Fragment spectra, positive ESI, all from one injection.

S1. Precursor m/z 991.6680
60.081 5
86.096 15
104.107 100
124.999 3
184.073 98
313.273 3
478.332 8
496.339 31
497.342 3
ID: Ion formula C48H101N2O14P2+; adduct and structure open. (p = 0.98). RT = 373 s.
Peak assignments: 496.339 = C24H51NO7P+ | 478.332 = C31H44NO3+ | 184.073 = C5H15NO4P+ | 104.107 = C5H14NO+ | 86.096 = C5H12N+ | 60.081 = C3H10N+

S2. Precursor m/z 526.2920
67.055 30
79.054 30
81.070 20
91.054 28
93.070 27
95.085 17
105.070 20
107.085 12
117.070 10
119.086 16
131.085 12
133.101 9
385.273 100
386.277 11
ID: [M+H]+ of LPE 22:6, C27H44NO7P (rule-based lipid annotation). Double-bond position and branching are not determined. RT = 355 s.
Peak assignments: 385.273 = C25H37O3+ | 133.101 = C10H13+ | 131.085 = C10H11+ | 119.086 = C9H11+ | 117.070 = C9H9+ | 107.085 = C8H11+ | 105.070 = C8H9+ | 95.085 = C7H11+ | 93.070 = C7H9+ | 91.054 = C7H7+ | 81.070 = C6H9+ | 79.054 = C6H7+ | 67.055 = C5H7+

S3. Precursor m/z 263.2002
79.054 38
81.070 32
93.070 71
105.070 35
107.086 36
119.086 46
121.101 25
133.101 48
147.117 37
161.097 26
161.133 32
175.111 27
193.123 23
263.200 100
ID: Ion formula C17H27O2+; adduct and structure open. (p = 1.00). RT = 346 s.
Peak assignments: 263.200 = C17H27O2+ precursor | 193.123 = C12H17O2+ | 175.111 = C12H15O+ | 161.133 = C12H17+ | 161.097 = C11H13O+ | 147.117 = C11H15+ | 133.101 = C10H13+ | 121.101 = C9H13+ | 119.086 = C9H11+ | 107.086 = C8H11+ | 105.070 = C8H9+ | 93.070 = C7H9+ | 81.070 = C6H9+ | 79.054 = C6H7+

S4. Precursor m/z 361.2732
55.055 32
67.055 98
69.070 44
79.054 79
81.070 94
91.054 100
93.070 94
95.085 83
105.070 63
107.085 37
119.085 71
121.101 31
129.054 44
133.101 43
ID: Ion formula C23H37O3+; adduct and structure open. (p = 1.00). RT = 354 s.
Peak assignments: 133.101 = C10H13+ | 129.054 = C6H9O3+ | 121.101 = C9H13+ | 119.085 = C9H11+ | 107.085 = C8H11+ | 105.070 = C8H9+ | 95.085 = C7H11+ | 93.070 = C7H9+ | 91.054 = C7H7+ | 81.070 = C6H9+ | 79.054 = C6H7+ | 69.070 = C5H9+ | 67.055 = C5H7+ | 55.055 = C4H7+

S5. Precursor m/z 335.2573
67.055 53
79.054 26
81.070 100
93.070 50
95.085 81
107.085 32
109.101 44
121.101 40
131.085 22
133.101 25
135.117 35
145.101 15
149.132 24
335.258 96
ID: Ion formula C21H35O3+; adduct and structure open. (p = 1.00). RT = 349 s.
Peak assignments: 335.258 = C21H35O3+ precursor | 149.132 = C11H17+ | 145.101 = C11H13+ | 135.117 = C10H15+ | 133.101 = C10H13+ | 131.085 = C10H11+ | 121.101 = C9H13+ | 109.101 = C8H13+ | 107.085 = C8H11+ | 95.085 = C7H11+ | 93.070 = C7H9+ | 81.070 = C6H9+ | 79.054 = C6H7+ | 67.055 = C5H7+

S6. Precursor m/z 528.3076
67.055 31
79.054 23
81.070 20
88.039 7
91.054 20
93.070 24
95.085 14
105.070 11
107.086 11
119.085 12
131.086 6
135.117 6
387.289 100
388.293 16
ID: [M+H]+ of LPE 22:5, C27H46NO7P (rule-based lipid annotation). RT = 363 s.
Peak assignments: 387.289 = C25H39O3+ | 135.117 = C10H15+ | 131.086 = C10H11+ | 119.085 = C9H11+ | 107.086 = C8H11+ | 105.070 = C8H9+ | 95.085 = C7H11+ | 93.070 = C7H9+ | 91.054 = C7H7+ | 88.039 = C3H6NO2+ | 81.070 = C6H9+ | 79.054 = C6H7+ | 67.055 = C5H7+

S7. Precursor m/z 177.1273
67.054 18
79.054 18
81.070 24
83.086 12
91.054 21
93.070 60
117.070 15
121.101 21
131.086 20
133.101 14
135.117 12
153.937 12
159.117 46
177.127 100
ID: Ion formula C12H17O+; adduct and structure open. (p = 1.00). RT = 361 s.
Peak assignments: 177.127 = C12H17O+ precursor | 159.117 = C12H15+ | 135.117 = C10H15+ | 133.101 = C10H13+ | 131.086 = C10H11+ | 121.101 = C9H13+ | 117.070 = C9H9+ | 93.070 = C7H9+ | 91.054 = C7H7+ | 83.086 = C6H11+ | 81.070 = C6H9+ | 79.054 = C6H7+ | 67.054 = C5H7+

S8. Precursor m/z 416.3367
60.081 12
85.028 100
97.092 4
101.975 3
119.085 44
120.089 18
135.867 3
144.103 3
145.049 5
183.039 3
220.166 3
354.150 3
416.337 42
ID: CAR 16:0;O, C23H45NO5, [M+H]+; acylcarnitine by its class-specific fragments. RT = 352 s.
Peak assignments: 416.337 = C23H46NO5+ precursor | 145.049 = C6H9O4+ | 119.085 = C9H11+ | 85.028 = C4H5O2+ | 60.081 = C3H10N+

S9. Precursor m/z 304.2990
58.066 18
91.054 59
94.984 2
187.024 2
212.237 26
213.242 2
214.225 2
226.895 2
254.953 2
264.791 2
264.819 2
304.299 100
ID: [M]+ of C21H38N: Benzododecinium, CCCCCCCCCCCC[N+](C)(C)Cc1ccccc1, or an isomer much like it. (p = 0.96). RT = 369 s.
Peak assignments: 304.299 = C21H38N+ precursor | 212.237 = C14H30N+ | 91.054 = C7H7+ | 58.066 = C3H8N+
Ranked candidates for C21H38N [M]+: 0.96 Benzododecinium, CCCCCCCCCCCC[N+](C)(C)Cc1ccccc1 | 0.04 none of these

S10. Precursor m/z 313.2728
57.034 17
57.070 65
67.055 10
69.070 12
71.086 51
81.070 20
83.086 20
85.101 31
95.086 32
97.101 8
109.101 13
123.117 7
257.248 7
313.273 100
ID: Ion formula C19H37O3+; adduct and structure open. Likely class: Glycerolipids. May be an in-source fragment. (p = 1.00). RT = 363 s.
Peak assignments: 313.273 = C19H37O3+ precursor | 257.248 = C16H33O2+ | 123.117 = C9H15+ | 109.101 = C8H13+ | 97.101 = C7H13+ | 95.086 = C7H11+ | 85.101 = C6H13+ | 83.086 = C6H11+ | 81.070 = C6H9+ | 71.086 = C5H11+ | 69.070 = C5H9+ | 67.055 = C5H7+ | 57.070 = C4H9+ | 57.034 = C3H5O+

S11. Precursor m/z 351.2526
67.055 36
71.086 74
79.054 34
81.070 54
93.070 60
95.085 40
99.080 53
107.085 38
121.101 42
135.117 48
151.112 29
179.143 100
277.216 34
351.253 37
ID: Ion formula C21H35O4+; adduct and structure open. (p = 1.00). RT = 357 s.
Peak assignments: 351.253 = C21H35O4+ precursor | 277.216 = C18H29O2+ | 179.143 = C12H19O+ | 151.112 = C10H15O+ | 135.117 = C10H15+ | 121.101 = C9H13+ | 107.085 = C8H11+ | 99.080 = C6H11O+ | 95.085 = C7H11+ | 93.070 = C7H9+ | 81.070 = C6H9+ | 79.054 = C6H7+ | 71.086 = C5H11+ | 67.055 = C5H7+

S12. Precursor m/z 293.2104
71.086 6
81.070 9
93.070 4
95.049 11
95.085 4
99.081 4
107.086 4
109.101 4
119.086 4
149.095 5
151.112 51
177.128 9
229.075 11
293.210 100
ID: Ion formula C18H29O3+; adduct and structure open. (p = 1.00). RT = 347 s.
Peak assignments: 293.210 = C18H29O3+ precursor | 177.128 = C12H17O+ | 151.112 = C10H15O+ | 149.095 = C10H13O+ | 119.086 = C9H11+ | 109.101 = C8H13+ | 107.086 = C8H11+ | 99.081 = C6H11O+ | 95.085 = C7H11+ | 95.049 = C6H7O+ | 93.070 = C7H9+ | 81.070 = C6H9+ | 71.086 = C5H11+

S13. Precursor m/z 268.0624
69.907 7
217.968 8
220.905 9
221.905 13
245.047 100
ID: Unknown. RT = 342 s

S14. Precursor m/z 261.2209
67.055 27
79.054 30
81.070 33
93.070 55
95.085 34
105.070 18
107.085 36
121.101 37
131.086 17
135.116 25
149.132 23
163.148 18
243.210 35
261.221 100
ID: Ion formula C18H29O+; adduct and structure open. (p = 1.00). RT = 348 s.
Peak assignments: 261.221 = C18H29O+ precursor | 243.210 = C18H27+ | 163.148 = C12H19+ | 149.132 = C11H17+ | 135.116 = C10H15+ | 131.086 = C10H11+ | 121.101 = C9H13+ | 107.085 = C8H11+ | 105.070 = C8H9+ | 95.085 = C7H11+ | 93.070 = C7H9+ | 81.070 = C6H9+ | 79.054 = C6H7+ | 67.055 = C5H7+

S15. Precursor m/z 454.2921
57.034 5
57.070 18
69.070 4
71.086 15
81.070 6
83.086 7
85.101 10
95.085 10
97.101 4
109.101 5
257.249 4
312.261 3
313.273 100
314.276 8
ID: LPE 16:0, C21H44NO7P, [M+H]+; lysophosphatidylethanolamine by its class-specific fragments. RT = 363 s.
Peak assignments: 313.273 = C19H37O3+ | 109.101 = C8H13+ | 97.101 = C7H13+ | 95.085 = C7H11+ | 85.101 = C6H13+ | 83.086 = C6H11+ | 81.070 = C6H9+ | 71.086 = C5H11+ | 57.070 = C4H9+ | 57.034 = C3H5O+

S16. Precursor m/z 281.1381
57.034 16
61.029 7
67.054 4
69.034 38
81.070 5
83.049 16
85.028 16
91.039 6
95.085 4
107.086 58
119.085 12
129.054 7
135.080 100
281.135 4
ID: Ion formula C15H21O5+; adduct and structure open. (p = 1.00). RT = 332 s.
Peak assignments: 281.135 = C15H21O5+ precursor | 135.080 = C9H11O+ | 129.054 = C6H9O3+ | 119.085 = C9H11+ | 107.086 = C8H11+ | 95.085 = C7H11+ | 91.039 = C3H7O3+ | 85.028 = C4H5O2+ | 83.049 = C5H7O+ | 81.070 = C6H9+ | 69.034 = C4H5O+ | 67.054 = C5H7+ | 61.029 = C2H5O2+ | 57.034 = C3H5O+
Ranked candidates for C15H22O6 [M+H-H2O]+: 0.27 Cc1ccc(C2OC(CO)C(O)C(C(O)CO)O2)cc1C | 0.09 Cc1ccc(C2OCC(O)C(C(O)C(O)CO)O2)cc1C | 0.07 Cc1ccc(C2OCC(O)C(C(O)C(O)CO)O2)c(C)c1 | 0.57 none of these

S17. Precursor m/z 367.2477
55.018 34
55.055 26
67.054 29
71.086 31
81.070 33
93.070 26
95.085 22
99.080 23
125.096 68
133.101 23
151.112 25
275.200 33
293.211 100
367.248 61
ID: Ion formula C21H35O5+; adduct and structure open. (p = 1.00). RT = 343 s.
Peak assignments: 367.248 = C21H35O5+ precursor | 293.211 = C18H29O3+ | 275.200 = C18H27O2+ | 151.112 = C10H15O+ | 133.101 = C10H13+ | 125.096 = C8H13O+ | 99.080 = C6H11O+ | 95.085 = C7H11+ | 93.070 = C7H9+ | 81.070 = C6H9+ | 71.086 = C5H11+ | 67.054 = C5H7+ | 55.055 = C4H7+ | 55.018 = C3H3O+

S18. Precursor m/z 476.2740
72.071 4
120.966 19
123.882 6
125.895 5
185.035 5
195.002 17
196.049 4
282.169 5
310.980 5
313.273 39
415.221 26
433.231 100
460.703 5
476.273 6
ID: [M+Na]+ of LPE 16:0, C21H44NO7P; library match, given at the level the spectrum supports. RT = 371 s.
Peak assignments: 476.273 = C21H44NNaO7P+ precursor | 433.231 = C19H39NaO7P+ | 415.221 = C19H37NaO6P+ | 313.273 = C19H37O3+ | 195.002 = C3H9NaO6P+

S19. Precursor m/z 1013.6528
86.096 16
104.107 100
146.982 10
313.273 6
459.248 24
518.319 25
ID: Ion formula C48H100N2NaO14P2+; adduct and structure open. (p = 0.99). RT = 373 s.
Peak assignments: 146.982 = C2H5NaO4P+ | 104.107 = C5H14NO+ | 86.096 = C5H12N+

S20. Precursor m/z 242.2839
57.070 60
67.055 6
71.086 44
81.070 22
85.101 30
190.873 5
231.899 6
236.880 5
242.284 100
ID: Ion formula C16H36N+; adduct and structure open. (p = 1.00). RT = 329 s.
Peak assignments: 242.284 = C16H36N+ precursor | 85.101 = C6H13+ | 71.086 = C5H11+ | 57.070 = C4H9+

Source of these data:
Sample origin: Mus musculus
MS platform: Q Exactive
Sample: sex: female; method: C18 reverse phase, positive ESI, Q Exactive; material: uterine cervix; extract: methanol-water (1:1)
Dataset: ABX 3D Mouse Plates 17-21
Repository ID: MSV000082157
